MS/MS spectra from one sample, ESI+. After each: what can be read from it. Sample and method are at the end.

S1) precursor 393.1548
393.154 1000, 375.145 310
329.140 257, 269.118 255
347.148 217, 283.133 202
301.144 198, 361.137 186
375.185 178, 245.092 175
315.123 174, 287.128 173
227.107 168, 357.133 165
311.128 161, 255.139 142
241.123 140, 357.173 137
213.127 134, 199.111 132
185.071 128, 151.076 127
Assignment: Likely formula C20H24O8 ([M+H]+, ion C20H25O8+). (p = 0.88). Retention 325 s.
Peak assignments: m/z 393.154 C20H25O8+ precursor | m/z 375.145 C20H23O7+ | m/z 357.133 C20H21O6+ | m/z 347.148 C19H23O6+ | m/z 329.140 C19H21O5+ | m/z 315.123 C18H19O5+ | m/z 311.128 C19H19O4+ | m/z 301.144 C18H21O4+ | m/z 287.128 C17H19O4+ | m/z 283.133 C18H19O3+ | m/z 269.118 C17H17O3+ | m/z 255.139 C17H19O2+ | m/z 241.123 C16H17O2+ | m/z 227.107 C15H15O2+ | m/z 213.127 C15H17O+ | m/z 199.111 C14H15O+ | m/z 151.076 C9H11O2+

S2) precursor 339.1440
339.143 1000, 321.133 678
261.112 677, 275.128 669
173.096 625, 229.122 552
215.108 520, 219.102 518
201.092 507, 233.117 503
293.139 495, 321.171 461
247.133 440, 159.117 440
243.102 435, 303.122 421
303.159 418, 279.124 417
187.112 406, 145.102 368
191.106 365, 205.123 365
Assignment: Likely formula C17H22O7 ([M+H]+, ion C17H23O7+). (p = 0.94). Retention 329 s.
Peak assignments: m/z 339.143 C17H23O7+ precursor | m/z 321.133 C17H21O6+ | m/z 303.122 C17H19O5+ | m/z 293.139 C16H21O5+ | m/z 279.124 C15H19O5+ | m/z 275.128 C16H19O4+ | m/z 261.112 C15H17O4+ | m/z 247.133 C15H19O3+ | m/z 243.102 C15H15O3+ | m/z 233.117 C14H17O3+ | m/z 229.122 C15H17O2+ | m/z 219.102 C13H15O3+ | m/z 215.108 C14H15O2+ | m/z 205.123 C13H17O2+ | m/z 201.092 C13H13O2+ | m/z 191.106 C12H15O2+ | m/z 187.112 C13H15O+ | m/z 173.096 C12H13O+ | m/z 159.117 C12H15+

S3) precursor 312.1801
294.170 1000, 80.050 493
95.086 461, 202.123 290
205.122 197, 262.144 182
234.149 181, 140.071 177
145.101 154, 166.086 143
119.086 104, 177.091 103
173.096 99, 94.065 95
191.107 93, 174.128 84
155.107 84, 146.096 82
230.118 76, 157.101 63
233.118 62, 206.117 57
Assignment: Tentative composition C16H26NO5+. This ion alone may not settle the call. (p = 0.89). Retention 331 s.
Peak assignments: m/z 294.170 C16H24NO4+ | m/z 262.144 C15H20NO3+ | m/z 234.149 C14H20NO2+ | m/z 233.118 C14H17O3+ | m/z 230.118 C14H16NO2+ | m/z 206.117 C12H16NO2+ | m/z 205.122 C13H17O2+ | m/z 202.123 C13H16NO+ | m/z 191.107 C12H15O2+ | m/z 177.091 C11H13O2+ | m/z 174.128 C12H16N+ | m/z 166.086 C9H12NO2+ | m/z 155.107 C9H15O2+ | m/z 146.096 C10H12N+ | m/z 140.071 C7H10NO2+ | m/z 119.086 C9H11+ | m/z 95.086 C7H11+ | m/z 94.065 C6H8N+ | m/z 80.050 C5H6N+

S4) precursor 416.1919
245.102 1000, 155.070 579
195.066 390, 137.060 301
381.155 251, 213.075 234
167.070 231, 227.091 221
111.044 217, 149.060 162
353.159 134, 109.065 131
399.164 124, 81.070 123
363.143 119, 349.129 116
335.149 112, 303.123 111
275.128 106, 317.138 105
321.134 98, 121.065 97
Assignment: Likely formula C19H26O9 ([M+NH4]+, ion C19H30NO9+). (p = 0.97). Retention 333 s.
Peak assignments: m/z 381.155 C19H25O8+ | m/z 363.143 C19H23O7+ | m/z 353.159 C18H25O7+ | m/z 349.129 C18H21O7+ | m/z 335.149 C18H23O6+ | m/z 321.134 C17H21O6+ | m/z 317.138 C18H21O5+ | m/z 303.123 C17H19O5+ | m/z 275.128 C16H19O4+ | m/z 245.102 C11H17O6+ | m/z 227.091 C11H15O5+ | m/z 213.075 C10H13O5+ | m/z 195.066 C10H11O4+ | m/z 167.070 C9H11O3+ | m/z 155.070 C8H11O3+ | m/z 149.060 C9H9O2+ | m/z 137.060 C8H9O2+ | m/z 121.065 C8H9O+ | m/z 111.044 C6H7O2+ | m/z 109.065 C7H9O+ | m/z 81.070 C6H9+

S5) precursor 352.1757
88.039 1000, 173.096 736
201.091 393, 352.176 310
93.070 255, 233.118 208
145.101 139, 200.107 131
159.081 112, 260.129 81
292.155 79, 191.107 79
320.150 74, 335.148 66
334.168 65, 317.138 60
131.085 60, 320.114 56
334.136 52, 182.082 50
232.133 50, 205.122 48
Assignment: Ion formula C18H26NO6+; adduct and structure open. (p = 0.99). Retention 334 s.
Peak assignments: m/z 352.176 C18H26NO6+ precursor | m/z 335.148 C18H23O6+ | m/z 320.150 C17H22NO5+ | m/z 317.138 C18H21O5+ | m/z 292.155 C16H22NO4+ | m/z 233.118 C14H17O3+ | m/z 232.133 C14H18NO2+ | m/z 205.122 C13H17O2+ | m/z 201.091 C13H13O2+ | m/z 200.107 C13H14NO+ | m/z 191.107 C12H15O2+ | m/z 182.082 C9H12NO3+ | m/z 173.096 C12H13O+ | m/z 159.081 C11H11O+ | m/z 131.085 C10H11+ | m/z 93.070 C7H9+ | m/z 88.039 C3H6NO2+

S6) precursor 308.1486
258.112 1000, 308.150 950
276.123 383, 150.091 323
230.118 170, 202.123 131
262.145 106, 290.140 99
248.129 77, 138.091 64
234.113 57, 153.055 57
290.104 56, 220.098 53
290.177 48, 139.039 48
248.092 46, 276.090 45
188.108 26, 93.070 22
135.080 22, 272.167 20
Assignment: Ion formula C16H22NO5+; adduct and structure open. (p = 1.00). Retention 336 s.
Peak assignments: m/z 308.150 C16H22NO5+ precursor | m/z 290.140 C16H20NO4+ | m/z 276.123 C15H18NO4+ | m/z 258.112 C15H16NO3+ | m/z 248.129 C14H18NO3+ | m/z 248.092 C13H14NO4+ | m/z 234.113 C13H16NO3+ | m/z 230.118 C14H16NO2+ | m/z 220.098 C12H14NO3+ | m/z 202.123 C13H16NO+ | m/z 153.055 C8H9O3+ | m/z 150.091 C9H12NO+ | m/z 139.039 C7H7O3+ | m/z 138.091 C8H12NO+

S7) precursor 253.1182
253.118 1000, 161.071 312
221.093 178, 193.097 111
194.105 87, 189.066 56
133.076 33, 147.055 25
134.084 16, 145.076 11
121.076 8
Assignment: Ion formula C12H17N2O4+; adduct and structure open. (p = 1.00). Retention 337 s.
Peak assignments: m/z 253.118 C12H17N2O4+ precursor | m/z 221.093 C11H13N2O3+ | m/z 194.105 C10H14N2O2+• | m/z 193.097 C10H13N2O2+ | m/z 189.066 C10H9N2O2+ | m/z 161.071 C9H9N2O+ | m/z 147.055 C8H7N2O+ | m/z 133.076 C8H9N2+

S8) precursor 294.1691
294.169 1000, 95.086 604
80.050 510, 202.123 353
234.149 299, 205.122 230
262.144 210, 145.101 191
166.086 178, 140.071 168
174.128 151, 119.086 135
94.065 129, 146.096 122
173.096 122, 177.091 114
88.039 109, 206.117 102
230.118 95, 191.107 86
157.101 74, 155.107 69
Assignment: Ion formula C16H24NO4+; adduct and structure open. (p = 0.99). Retention 338 s.
Peak assignments: m/z 294.169 C16H24NO4+ precursor | m/z 262.144 C15H20NO3+ | m/z 234.149 C14H20NO2+ | m/z 230.118 C14H16NO2+ | m/z 206.117 C12H16NO2+ | m/z 205.122 C13H17O2+ | m/z 202.123 C13H16NO+ | m/z 191.107 C12H15O2+ | m/z 177.091 C11H13O2+ | m/z 174.128 C12H16N+ | m/z 173.096 C12H13O+ | m/z 166.086 C9H12NO2+ | m/z 155.107 C9H15O2+ | m/z 146.096 C10H12N+ | m/z 140.071 C7H10NO2+ | m/z 119.086 C9H11+ | m/z 95.086 C7H11+ | m/z 94.065 C6H8N+ | m/z 88.039 C3H6NO2+ | m/z 80.050 C5H6N+

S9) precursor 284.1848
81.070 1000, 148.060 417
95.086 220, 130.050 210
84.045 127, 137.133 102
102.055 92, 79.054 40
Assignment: [M]+ of N-geranyl-L-glutamic acid (C15H26NO4); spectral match. CC(C)=CCCC(C)=CC[NH2+]C(CCC(=O)O)C(=O)O A positional isomer or stereoisomer could give the same spectrum. Belongs to Organic acids and derivatives > Carboxylic acids and derivatives. Retention 341 s.
Peak assignments: m/z 148.060 C5H10NO4+ | m/z 137.133 C10H17+ | m/z 130.050 C5H8NO3+ | m/z 102.055 C4H8NO2+ | m/z 95.086 C7H11+ | m/z 84.045 C4H6NO+ | m/z 81.070 C6H9+ | m/z 79.054 C6H7+

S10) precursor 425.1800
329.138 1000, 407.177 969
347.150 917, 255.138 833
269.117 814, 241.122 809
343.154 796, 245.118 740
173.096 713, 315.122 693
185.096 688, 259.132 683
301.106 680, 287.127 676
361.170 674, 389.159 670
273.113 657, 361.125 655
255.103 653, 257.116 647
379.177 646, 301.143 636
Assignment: Ion formula C21H29O9+; adduct and structure open. (p = 1.00). Retention 343 s.
Peak assignments: m/z 389.159 C21H25O7+ | m/z 379.177 C20H27O7+ | m/z 347.150 C19H23O6+ | m/z 343.154 C20H23O5+ | m/z 329.138 C19H21O5+ | m/z 315.122 C18H19O5+ | m/z 301.143 C18H21O4+ | m/z 287.127 C17H19O4+ | m/z 273.113 C16H17O4+ | m/z 259.132 C16H19O3+ | m/z 255.138 C17H19O2+ | m/z 245.118 C15H17O3+ | m/z 241.122 C16H17O2+ | m/z 185.096 C13H13O+ | m/z 173.096 C12H13O+

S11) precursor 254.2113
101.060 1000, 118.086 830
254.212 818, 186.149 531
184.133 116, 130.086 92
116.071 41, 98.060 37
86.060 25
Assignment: Ion formula C15H28NO2+; adduct and structure open. (p = 1.00). Retention 345 s.
Peak assignments: m/z 254.212 C15H28NO2+ precursor | m/z 186.149 C10H20NO2+ | m/z 184.133 C10H18NO2+ | m/z 130.086 C6H12NO2+ | m/z 118.086 C5H12NO2+ | m/z 116.071 C5H10NO2+ | m/z 101.060 C5H9O2+

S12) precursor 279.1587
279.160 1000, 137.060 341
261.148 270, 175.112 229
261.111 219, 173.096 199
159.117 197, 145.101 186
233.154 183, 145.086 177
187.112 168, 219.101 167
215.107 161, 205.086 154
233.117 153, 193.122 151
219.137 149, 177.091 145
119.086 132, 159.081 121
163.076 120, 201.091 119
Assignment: Ion formula C16H23O4+; adduct and structure open. (p = 1.00). Retention 347 s.
Peak assignments: m/z 279.160 C16H23O4+ precursor | m/z 261.148 C16H21O3+ | m/z 233.154 C15H21O2+ | m/z 233.117 C14H17O3+ | m/z 219.101 C13H15O3+ | m/z 215.107 C14H15O2+ | m/z 205.086 C12H13O3+ | m/z 201.091 C13H13O2+ | m/z 193.122 C12H17O2+ | m/z 187.112 C13H15O+ | m/z 177.091 C11H13O2+ | m/z 175.112 C12H15O+ | m/z 173.096 C12H13O+ | m/z 163.076 C10H11O2+ | m/z 159.117 C12H15+ | m/z 159.081 C11H11O+ | m/z 137.060 C8H9O2+ | m/z 119.086 C9H11+

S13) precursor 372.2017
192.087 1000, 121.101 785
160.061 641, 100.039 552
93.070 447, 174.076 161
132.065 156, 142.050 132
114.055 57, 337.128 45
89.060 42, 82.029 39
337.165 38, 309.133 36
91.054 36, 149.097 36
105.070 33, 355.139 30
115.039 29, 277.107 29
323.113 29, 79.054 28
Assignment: Ion formula C18H30NO7+; adduct and structure open. This ion alone may not settle the call. (p = 0.94). Retention 349 s.
Peak assignments: m/z 192.087 C7H14NO5+ | m/z 174.076 C7H12NO4+ | m/z 160.061 C6H10NO4+ | m/z 142.050 C6H8NO3+ | m/z 132.065 C5H10NO3+ | m/z 121.101 C9H13+ | m/z 114.055 C5H8NO2+ | m/z 100.039 C4H6NO2+ | m/z 93.070 C7H9+ | m/z 89.060 C4H9O2+

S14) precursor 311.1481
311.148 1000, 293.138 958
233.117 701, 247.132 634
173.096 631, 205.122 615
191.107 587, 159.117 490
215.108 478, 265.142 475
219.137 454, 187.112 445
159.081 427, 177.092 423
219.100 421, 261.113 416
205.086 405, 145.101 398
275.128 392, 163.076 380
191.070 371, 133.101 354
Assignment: Likely formula C16H22O6 ([M+H]+, ion C16H23O6+). (p = 0.95). Retention 349 s.
Peak assignments: m/z 311.148 C16H23O6+ precursor | m/z 293.138 C16H21O5+ | m/z 275.128 C16H19O4+ | m/z 261.113 C15H17O4+ | m/z 247.132 C15H19O3+ | m/z 233.117 C14H17O3+ | m/z 219.137 C14H19O2+ | m/z 215.108 C14H15O2+ | m/z 205.122 C13H17O2+ | m/z 205.086 C12H13O3+ | m/z 191.107 C12H15O2+ | m/z 191.070 C11H11O3+ | m/z 187.112 C13H15O+ | m/z 177.092 C11H13O2+ | m/z 173.096 C12H13O+ | m/z 163.076 C10H11O2+ | m/z 159.117 C12H15+ | m/z 159.081 C11H11O+ | m/z 133.101 C10H13+

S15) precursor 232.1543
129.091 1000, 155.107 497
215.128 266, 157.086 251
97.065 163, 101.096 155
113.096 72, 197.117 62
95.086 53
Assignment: Ion formula C11H22NO4+; adduct and structure open. (p = 1.00). Retention 352 s.
Peak assignments: m/z 215.128 C11H19O4+ | m/z 197.117 C11H17O3+ | m/z 155.107 C9H15O2+ | m/z 129.091 C7H13O2+ | m/z 113.096 C7H13O+ | m/z 101.096 C6H13O+ | m/z 97.065 C6H9O+ | m/z 95.086 C7H11+

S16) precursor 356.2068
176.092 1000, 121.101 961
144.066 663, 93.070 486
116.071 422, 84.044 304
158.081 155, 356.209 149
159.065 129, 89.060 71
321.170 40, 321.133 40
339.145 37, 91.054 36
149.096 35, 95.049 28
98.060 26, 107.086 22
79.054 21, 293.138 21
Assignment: Ion formula C18H30NO6+; adduct and structure open. (p = 1.00). Retention 363 s.
Peak assignments: m/z 356.209 C18H30NO6+ precursor | m/z 321.170 C18H25O5+ | m/z 176.092 C7H14NO4+ | m/z 159.065 C7H11O4+ | m/z 158.081 C7H12NO3+ | m/z 144.066 C6H10NO3+ | m/z 121.101 C9H13+ | m/z 116.071 C5H10NO2+ | m/z 93.070 C7H9+ | m/z 89.060 C4H9O2+ | m/z 84.044 C4H6NO+

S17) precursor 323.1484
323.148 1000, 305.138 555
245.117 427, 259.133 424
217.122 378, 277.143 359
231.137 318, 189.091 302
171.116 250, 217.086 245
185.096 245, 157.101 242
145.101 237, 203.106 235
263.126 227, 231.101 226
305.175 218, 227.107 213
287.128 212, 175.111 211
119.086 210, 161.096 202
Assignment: Likely formula C17H22O6 ([M+H]+, ion C17H23O6+). (p = 0.90). Retention 364 s.
Peak assignments: m/z 323.148 C17H23O6+ precursor | m/z 305.138 C17H21O5+ | m/z 287.128 C17H19O4+ | m/z 277.143 C16H21O4+ | m/z 259.133 C16H19O3+ | m/z 245.117 C15H17O3+ | m/z 231.137 C15H19O2+ | m/z 231.101 C14H15O3+ | m/z 227.107 C15H15O2+ | m/z 217.122 C14H17O2+ | m/z 217.086 C13H13O3+ | m/z 203.106 C13H15O2+ | m/z 189.091 C12H13O2+ | m/z 185.096 C13H13O+ | m/z 175.111 C12H15O+ | m/z 171.116 C13H15+ | m/z 161.096 C11H13O+ | m/z 119.086 C9H11+

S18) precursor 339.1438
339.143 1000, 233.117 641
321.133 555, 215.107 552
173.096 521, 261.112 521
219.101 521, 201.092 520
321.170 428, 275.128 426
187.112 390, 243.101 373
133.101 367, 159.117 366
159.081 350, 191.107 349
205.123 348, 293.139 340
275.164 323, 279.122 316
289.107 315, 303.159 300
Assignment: Ion formula C17H23O7+; adduct and structure open. (p = 1.00). Retention 364 s.
Peak assignments: m/z 339.143 C17H23O7+ precursor | m/z 321.133 C17H21O6+ | m/z 293.139 C16H21O5+ | m/z 289.107 C16H17O5+ | m/z 279.122 C15H19O5+ | m/z 275.128 C16H19O4+ | m/z 261.112 C15H17O4+ | m/z 243.101 C15H15O3+ | m/z 233.117 C14H17O3+ | m/z 219.101 C13H15O3+ | m/z 215.107 C14H15O2+ | m/z 205.123 C13H17O2+ | m/z 201.092 C13H13O2+ | m/z 191.107 C12H15O2+ | m/z 187.112 C13H15O+ | m/z 173.096 C12H13O+ | m/z 159.117 C12H15+ | m/z 159.081 C11H11O+ | m/z 133.101 C10H13+

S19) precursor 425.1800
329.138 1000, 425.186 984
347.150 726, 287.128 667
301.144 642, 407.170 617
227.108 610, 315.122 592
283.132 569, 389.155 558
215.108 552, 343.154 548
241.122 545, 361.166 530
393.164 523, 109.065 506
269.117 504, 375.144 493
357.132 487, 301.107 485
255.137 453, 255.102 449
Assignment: Likely formula C21H28O9 ([M+H]+, ion C21H29O9+). (p = 0.94). Retention 364 s.
Peak assignments: m/z 407.170 C21H27O8+ | m/z 375.144 C20H23O7+ | m/z 361.166 C20H25O6+ | m/z 357.132 C20H21O6+ | m/z 347.150 C19H23O6+ | m/z 343.154 C20H23O5+ | m/z 329.138 C19H21O5+ | m/z 315.122 C18H19O5+ | m/z 301.144 C18H21O4+ | m/z 287.128 C17H19O4+ | m/z 283.132 C18H19O3+ | m/z 255.137 C17H19O2+ | m/z 241.122 C16H17O2+ | m/z 227.108 C15H15O2+ | m/z 109.065 C7H9O+

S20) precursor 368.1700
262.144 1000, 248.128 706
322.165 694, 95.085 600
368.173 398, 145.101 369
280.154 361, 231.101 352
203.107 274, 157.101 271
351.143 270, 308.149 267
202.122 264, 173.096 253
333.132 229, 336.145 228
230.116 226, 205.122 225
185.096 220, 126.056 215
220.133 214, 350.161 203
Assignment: Ion formula C18H26NO7+; adduct and structure open. (p = 0.99). Retention 365 s.
Peak assignments: m/z 368.173 C18H26NO7+ precursor | m/z 351.143 C18H23O7+ | m/z 336.145 C17H22NO6+ | m/z 333.132 C18H21O6+ | m/z 322.165 C17H24NO5+ | m/z 308.149 C16H22NO5+ | m/z 280.154 C15H22NO4+ | m/z 262.144 C15H20NO3+ | m/z 248.128 C14H18NO3+ | m/z 231.101 C14H15O3+ | m/z 220.133 C13H18NO2+ | m/z 205.122 C13H17O2+ | m/z 203.107 C13H15O2+ | m/z 202.122 C13H16NO+ | m/z 185.096 C13H13O+ | m/z 173.096 C12H13O+ | m/z 126.056 C6H8NO2+ | m/z 95.085 C7H11+

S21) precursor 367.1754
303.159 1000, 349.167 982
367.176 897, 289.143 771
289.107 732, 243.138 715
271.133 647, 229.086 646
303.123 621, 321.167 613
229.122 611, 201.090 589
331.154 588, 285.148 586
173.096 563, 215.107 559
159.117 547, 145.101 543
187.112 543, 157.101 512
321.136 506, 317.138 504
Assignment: Likely formula C19H26O7 ([M+H]+, ion C19H27O7+). (p = 0.92). Retention 366 s.
Peak assignments: m/z 367.176 C19H27O7+ precursor | m/z 331.154 C19H23O5+ | m/z 317.138 C18H21O5+ | m/z 303.159 C18H23O4+ | m/z 303.123 C17H19O5+ | m/z 289.143 C17H21O4+ | m/z 289.107 C16H17O5+ | m/z 285.148 C18H21O3+ | m/z 271.133 C17H19O3+ | m/z 243.138 C16H19O2+ | m/z 229.122 C15H17O2+ | m/z 215.107 C14H15O2+ | m/z 201.090 C13H13O2+ | m/z 187.112 C13H15O+ | m/z 173.096 C12H13O+ | m/z 159.117 C12H15+

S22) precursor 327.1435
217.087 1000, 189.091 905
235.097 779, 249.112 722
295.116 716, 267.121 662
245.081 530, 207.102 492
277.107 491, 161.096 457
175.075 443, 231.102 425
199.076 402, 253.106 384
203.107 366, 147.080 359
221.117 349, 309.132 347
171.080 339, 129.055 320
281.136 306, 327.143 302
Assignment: Likely formula C16H22O7 ([M+H]+, ion C16H23O7+). (p = 0.91). Retention 376 s.
Peak assignments: m/z 327.143 C16H23O7+ precursor | m/z 309.132 C16H21O6+ | m/z 277.107 C15H17O5+ | m/z 253.106 C13H17O5+ | m/z 249.112 C14H17O4+ | m/z 245.081 C14H13O4+ | m/z 235.097 C13H15O4+ | m/z 231.102 C14H15O3+ | m/z 221.117 C13H17O3+ | m/z 217.087 C13H13O3+ | m/z 207.102 C12H15O3+ | m/z 203.107 C13H15O2+ | m/z 199.076 C13H11O2+ | m/z 189.091 C12H13O2+ | m/z 175.075 C11H11O2+ | m/z 171.080 C12H11O+ | m/z 161.096 C11H13O+ | m/z 147.080 C10H11O+ | m/z 129.055 C6H9O3+

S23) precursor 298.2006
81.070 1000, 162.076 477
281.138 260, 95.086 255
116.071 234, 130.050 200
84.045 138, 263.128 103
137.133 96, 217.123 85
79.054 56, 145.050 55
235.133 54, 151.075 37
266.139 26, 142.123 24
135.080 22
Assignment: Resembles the [M]+ spectrum of N-geranyl-L-glutamic acid (CC(C)=CCCC(C)=CC[NH2+]C(CCC(=O)O)C(=O)O, m/z 284.1856); the precursor differs by +CH2. 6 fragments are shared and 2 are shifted. That gives C16H28NO4+. Suggests one more CH2 (methylated form or homolog). The scaffold is a hypothesis. Retention 379 s.
Peak assignments: m/z 162.076 C6H12NO4+ | m/z 137.133 C10H17+ | m/z 130.050 C5H8NO3+ | m/z 116.071 C5H10NO2+ | m/z 95.086 C7H11+ | m/z 84.045 C4H6NO+ | m/z 81.070 C6H9+ | m/z 79.054 C6H7+

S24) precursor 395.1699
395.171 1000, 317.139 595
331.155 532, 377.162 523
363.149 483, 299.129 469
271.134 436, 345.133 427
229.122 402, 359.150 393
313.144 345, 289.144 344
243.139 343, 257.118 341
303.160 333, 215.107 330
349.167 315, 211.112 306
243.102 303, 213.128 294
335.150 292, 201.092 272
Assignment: Likely formula C20H26O8 ([M+H]+, ion C20H27O8+). (p = 0.96). Retention 380 s.
Peak assignments: m/z 395.171 C20H27O8+ precursor | m/z 359.150 C20H23O6+ | m/z 345.133 C19H21O6+ | m/z 335.150 C18H23O6+ | m/z 331.155 C19H23O5+ | m/z 317.139 C18H21O5+ | m/z 313.144 C19H21O4+ | m/z 303.160 C18H23O4+ | m/z 299.129 C18H19O4+ | m/z 289.144 C17H21O4+ | m/z 257.118 C16H17O3+ | m/z 243.139 C16H19O2+ | m/z 243.102 C15H15O3+ | m/z 229.122 C15H17O2+ | m/z 215.107 C14H15O2+ | m/z 213.128 C15H17O+ | m/z 211.112 C15H15O+ | m/z 201.092 C13H13O2+

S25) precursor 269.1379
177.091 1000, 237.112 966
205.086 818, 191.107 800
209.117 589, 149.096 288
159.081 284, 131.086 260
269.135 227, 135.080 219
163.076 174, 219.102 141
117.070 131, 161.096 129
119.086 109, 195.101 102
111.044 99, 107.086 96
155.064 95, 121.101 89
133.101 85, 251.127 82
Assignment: Likely formula C14H20O5 ([M+H]+, ion C14H21O5+). (p = 0.98). Retention 382 s.
Peak assignments: m/z 251.127 C14H19O4+ | m/z 237.112 C13H17O4+ | m/z 219.102 C13H15O3+ | m/z 209.117 C12H17O3+ | m/z 205.086 C12H13O3+ | m/z 195.101 C11H15O3+ | m/z 191.107 C12H15O2+ | m/z 177.091 C11H13O2+ | m/z 163.076 C10H11O2+ | m/z 161.096 C11H13O+ | m/z 159.081 C11H11O+ | m/z 149.096 C10H13O+ | m/z 135.080 C9H11O+ | m/z 133.101 C10H13+ | m/z 131.086 C10H11+ | m/z 121.101 C9H13+ | m/z 119.086 C9H11+ | m/z 117.070 C9H9+ | m/z 111.044 C6H7O2+ | m/z 107.086 C8H11+

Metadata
Source given for the study: environmental samples
MS platform: Q Exactive
Latitude and longitude as deposited: 34.85 N, 121.55 W
Method: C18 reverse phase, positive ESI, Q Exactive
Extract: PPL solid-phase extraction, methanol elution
Material: seawater dissolved organic matter
Data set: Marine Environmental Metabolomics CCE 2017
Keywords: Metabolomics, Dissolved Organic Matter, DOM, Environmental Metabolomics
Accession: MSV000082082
